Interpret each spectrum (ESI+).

Spectrum(Spectrum=1, PrecursorMz=815.6962, ChargeState="1+", mz_values=[128.099, 184.070, 185.075, 187.075, 207.994, 289.110, 306.156, 356.209, 381.261, 393.278, 398.293, 435.096, 439.173, 445.742, 446.288, 541.118, 541.196, 551.500, 606.561, 622.349, 634.367, 639.153, 668.211, 675.632, 687.343, 769.210, 813.693, 815.700], intensity_values=[6, 100, 11, 7, 6, 8, 8, 7, 6, 6, 9, 8, 6, 7, 6, 6, 7, 6, 8, 7, 7, 6, 7, 9, 6, 8, 10, 6], assignment=["", "", "", "C12H11O2+", "", "", "", "", "", "", "", "", "", "", "", "", "", "", "C35H77NO4P+", "", "", "", "", "C43H83N2O3+", "", "", "", ""])
-> Lipid: SM 42:1;O2 (C47H95N2O6P, [M+H]+). RT = 7.0 min

Spectrum(Spectrum=2, PrecursorMz=622.6138, ChargeState="1+", mz_values=[107.077, 135.077, 147.114, 151.029, 153.054, 184.069, 195.101, 216.140, 239.229, 242.115, 251.145, 252.267, 264.267, 265.270, 265.309, 269.186, 282.278, 283.281, 288.123, 290.189, 317.207, 359.224, 405.342, 440.411, 476.344, 580.561, 604.604, 605.623], intensity_values=[11, 9, 9, 10, 11, 12, 9, 10, 9, 10, 10, 10, 100, 30, 11, 11, 20, 19, 19, 11, 10, 10, 15, 10, 10, 10, 15, 14], assignment=["", "", "", "", "", "", "", "", "", "", "", "C17H34N+", "C18H34N+", "", "", "", "C18H36NO+", "", "", "", "", "", "", "C27H54NO3+", "", "C37H74NO3+ (loss of C3H6)", "C40H78NO2+ (loss of H2O)", ""])
-> Level 3: Cer 18:1;O2/22:0 | C40H79NO3 | [M+H]+. RT = 9.4 min

Spectrum(Spectrum=3, PrecursorMz=823.6586, ChargeState="1+", mz_values=[165.113, 168.029, 184.073, 203.121, 207.121, 211.041, 219.137, 221.140, 258.288, 325.119, 340.204, 419.193, 423.085, 423.322, 423.417, 424.325, 425.329, 441.337, 442.333, 464.342, 605.547, 675.410, 697.478, 753.569, 756.546, 819.665, 821.527, 823.662], intensity_values=[4, 4, 13, 4, 4, 4, 4, 4, 4, 4, 5, 4, 4, 100, 4, 32, 9, 30, 7, 5, 4, 4, 5, 5, 6, 6, 5, 5], assignment=["C7H17O4+", "", "", "", "", "", "", "", "", "", "", "", "", "", "C28H55O2+", "", "", "C29H45O3+", "", "", "", "", "", "", "", "", "", "C54H88NaO4+ (precursor)"])
-> Ion formula C54H88NaO4+; adduct and structure open. RT = 9.6 min

Spectrum(Spectrum=4, PrecursorMz=788.6134, ChargeState="1+", mz_values=[69.994, 87.038, 99.073, 110.065, 124.081, 124.998, 147.049, 150.063, 157.115, 184.071, 185.074, 186.077, 240.044, 269.097, 315.760, 423.317, 438.344, 469.243, 547.433, 602.533, 605.539, 606.545, 661.467, 681.025, 709.331, 709.378, 768.592, 785.601], intensity_values=[8, 8, 10, 16, 9, 11, 8, 10, 12, 100, 16, 12, 10, 9, 9, 10, 8, 10, 8, 9, 9, 8, 23, 11, 10, 10, 9, 11], assignment=["", "", "", "", "", "", "", "", "", "", "", "", "", "", "", "", "", "", "", "", "", "C38H72NO4+", "", "", "", "", "", ""])
-> phosphatidylcholine; PC 36:1; C44H86NO8P; [M+H]+. RT = 11.4 min

Spectrum(Spectrum=5, PrecursorMz=467.4206, ChargeState="1+", mz_values=[97.097, 121.093, 123.109, 124.086, 126.121, 132.076, 195.116, 198.947, 202.097, 237.109, 266.288, 280.298, 296.293, 308.334, 322.345, 323.349, 323.386, 326.303, 327.310, 368.346, 369.356, 379.364, 423.357, 423.417, 424.357, 425.371, 426.382, 440.299], intensity_values=[13, 12, 10, 13, 10, 12, 11, 10, 11, 12, 12, 18, 12, 10, 85, 26, 10, 100, 26, 29, 18, 11, 16, 11, 10, 17, 10, 11], assignment=["", "", "", "", "", "", "C15H15+", "", "", "", "", "C19H38N+", "C19H38NO+", "", "C22H44N+", "", "", "C20H40NO2+", "", "", "", "", "C25H47N2O3+ (loss of C3H8)", "", "", "C25H49N2O3+ (loss of C3H6)", "", ""])
-> Best formula C28H54N2O3 as [M+H]+; not identified further. RT = 10.3 min

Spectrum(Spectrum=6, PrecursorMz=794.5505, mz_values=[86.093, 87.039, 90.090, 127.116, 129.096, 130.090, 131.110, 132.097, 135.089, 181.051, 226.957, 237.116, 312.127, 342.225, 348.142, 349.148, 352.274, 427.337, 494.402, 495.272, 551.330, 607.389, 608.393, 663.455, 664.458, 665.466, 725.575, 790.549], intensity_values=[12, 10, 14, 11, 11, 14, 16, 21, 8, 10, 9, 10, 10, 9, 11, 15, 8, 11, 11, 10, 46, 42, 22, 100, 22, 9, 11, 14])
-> Unassigned. RT = 12.9 min

Spectrum(Spectrum=7, PrecursorMz=622.6112, ChargeState="1+", mz_values=[83.040, 95.084, 123.116, 128.039, 184.070, 224.127, 225.131, 235.130, 238.246, 242.171, 264.265, 265.272, 266.291, 274.101, 281.129, 282.279, 299.147, 327.191, 336.318, 399.262, 423.363, 492.362, 586.593, 604.598, 619.373, 619.620, 620.442, 620.597], intensity_values=[8, 14, 8, 9, 9, 9, 8, 9, 10, 9, 100, 29, 8, 9, 9, 47, 8, 8, 10, 9, 9, 10, 10, 9, 10, 10, 8, 10], assignment=["", "C7H11+", "C9H15+", "", "", "", "", "", "", "", "", "", "", "", "", "C18H36NO+", "", "", "", "", "", "", "C40H76NO+ (loss of 2 H2O)", "C40H78NO2+ (loss of H2O)", "", "", "", ""])
-> ceramide; Cer 18:1;O2/22:0; C40H79NO3; [M+H]+. RT = 10.0 min

Spectrum(Spectrum=8, PrecursorMz=815.6964, ChargeState="1+", mz_values=[110.847, 149.134, 166.061, 171.140, 184.071, 230.863, 278.286, 278.943, 313.268, 329.936, 380.888, 381.847, 387.215, 400.915, 449.139, 472.777, 490.844, 498.817, 531.093, 557.052, 659.647, 669.640, 676.639, 677.244, 702.692, 712.655, 789.604, 815.700], intensity_values=[16, 12, 14, 12, 100, 11, 8, 8, 7, 10, 9, 10, 8, 10, 11, 8, 8, 9, 9, 8, 10, 12, 8, 9, 12, 8, 9, 12], assignment=["", "", "C5H13NO3P+", "", "", "", "C19H36N+", "", "", "", "", "", "", "", "", "", "", "", "", "", "", "", "C40H87NO4P+", "", "C43H93NO3P+", "C47H86NO3+", "", "C47H96N2O6P+ (precursor)"])
-> Level 3: SM 42:1;O2 | C47H95N2O6P | [M+H]+. Only the total of carbons and double bonds is known. RT = 13.5 min

Spectrum(Spectrum=9, PrecursorMz=788.6125, ChargeState="1+", mz_values=[86.093, 109.077, 124.997, 137.127, 183.045, 184.070, 227.172, 312.051, 313.176, 313.905, 322.275, 381.400, 403.282, 431.280, 441.241, 602.513, 603.524, 605.547, 725.567, 735.595, 746.428, 753.511, 758.922, 785.550, 785.600, 786.511, 786.620, 788.607], intensity_values=[11, 10, 9, 7, 8, 100, 7, 7, 9, 7, 8, 8, 8, 9, 7, 9, 10, 8, 8, 9, 7, 9, 10, 8, 15, 9, 14, 10], assignment=["", "", "", "", "", "", "", "", "", "", "C20H36NO2+", "", "C25H39O4+", "", "", "", "", "C39H73O4+", "", "", "", "", "", "", "", "", "", "C44H87NO8P+ (precursor)"])
-> Fragments are those of a phosphatidylcholine. Mass fits PC 36:1, C44H86NO8P, as [M+H]+. RT = 12.0 min

Spectrum(Spectrum=10, PrecursorMz=566.5488, ChargeState="1+", mz_values=[93.063, 95.080, 111.113, 115.959, 121.097, 145.810, 147.814, 165.866, 190.017, 208.889, 236.233, 252.268, 264.265, 265.268, 280.252, 282.276, 283.267, 292.300, 297.299, 299.305, 301.292, 310.310, 327.348, 391.698, 449.421, 499.412, 563.426, 564.410], intensity_values=[8, 25, 8, 9, 24, 13, 9, 14, 10, 8, 8, 15, 100, 20, 11, 85, 15, 13, 9, 25, 9, 28, 11, 10, 11, 9, 8, 9], assignment=["", "", "", "", "", "", "", "", "", "", "", "C17H34N+", "", "", "", "", "", "C20H38N+", "", "", "", "C20H40NO+", "", "", "", "", "", ""])
-> ceramide; Cer 18:1;O2/18:0; C36H71NO3; [M+H]+. Double-bond positions are not determined. RT = 11.1 min

Spectrum(Spectrum=11, PrecursorMz=786.5979, ChargeState="1+", mz_values=[63.006, 157.805, 173.047, 184.071, 184.113, 185.071, 195.010, 209.004, 226.071, 273.183, 322.236, 339.286, 341.202, 382.189, 389.051, 437.196, 440.090, 441.241, 474.217, 536.296, 548.904, 600.496, 603.537, 604.648, 706.956, 725.556, 727.210, 770.583], intensity_values=[7, 7, 6, 100, 11, 7, 6, 6, 5, 6, 6, 6, 12, 5, 6, 6, 6, 7, 6, 6, 6, 6, 8, 7, 6, 12, 6, 6], assignment=["", "", "", "", "", "", "", "", "C10H12NO5+", "C18H25O2+", "C19H32NO3+", "C21H39O3+", "", "", "", "", "", "", "", "", "", "", "C39H71O4+", "", "", "", "", ""])
-> [M+H]+ of PC 36:2, C44H84NO8P (rule-based lipid annotation). RT = 7.0 min

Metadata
Organism listed for the study: Homo sapiens
MS platform: maXis
Study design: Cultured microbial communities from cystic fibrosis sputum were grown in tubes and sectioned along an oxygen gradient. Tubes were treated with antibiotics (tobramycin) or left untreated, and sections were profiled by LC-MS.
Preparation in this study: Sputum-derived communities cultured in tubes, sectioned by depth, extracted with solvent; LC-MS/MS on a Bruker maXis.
Treatment: tobramycin
Material: sputum culture section
Data set: 3D WinCF Tubes
Tags: cystic fibrosis
